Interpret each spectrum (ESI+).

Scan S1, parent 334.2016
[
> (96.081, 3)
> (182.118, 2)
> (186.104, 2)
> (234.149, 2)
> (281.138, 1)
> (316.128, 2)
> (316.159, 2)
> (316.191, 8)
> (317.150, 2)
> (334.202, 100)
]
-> Composition C19H28NO4+; not identified further. tR 3.7 min.
Annotated peaks: 334.202 = C19H28NO4+ precursor; 316.191 = C19H26NO3+ (loss of H2O); 234.149 = C14H20NO2+; 186.104 = C13H14O+•; 182.118 = C10H16NO2+; 96.081 = C6H10N+

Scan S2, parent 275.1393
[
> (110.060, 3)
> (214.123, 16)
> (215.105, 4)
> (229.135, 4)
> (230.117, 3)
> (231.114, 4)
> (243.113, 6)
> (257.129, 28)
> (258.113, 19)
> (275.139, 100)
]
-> Composition C15H19N2O3+; not identified further. tR 3.7 min.
Annotated peaks: 275.139 = C15H19N2O3+ precursor; 258.113 = C15H16NO3+ (loss of NH3); 257.129 = C15H17N2O2+ (loss of H2O); 243.113 = C14H15N2O2+ (loss of CH4O); 231.114 = C13H15N2O2+ (loss of C2H4O); 230.117 = C14H16NO2+ (loss of CH3NO); 229.135 = C14H17N2O+ (loss of CH2O2); 214.123 = C14H16NO+ (loss of CH3NO2); 110.060 = C6H8NO+

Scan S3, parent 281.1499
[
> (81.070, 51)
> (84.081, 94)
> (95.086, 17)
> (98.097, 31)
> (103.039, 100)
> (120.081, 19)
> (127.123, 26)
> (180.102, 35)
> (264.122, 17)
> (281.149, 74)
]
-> Best ion formula, uncertain: C14H21N2O4+. tR 3.7 min.
Annotated peaks: 281.149 = C14H21N2O4+ precursor; 180.102 = C10H14NO2+; 127.123 = C7H15N2+; 120.081 = C8H10N+; 103.039 = C4H7O3+; 98.097 = C6H12N+; 95.086 = C7H11+; 84.081 = C5H10N+; 81.070 = C6H9+

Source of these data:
Source given for the study: Ocean Environmental Samples
Acquired on: Q Exactive
Run details: method: Q Exactive
Study: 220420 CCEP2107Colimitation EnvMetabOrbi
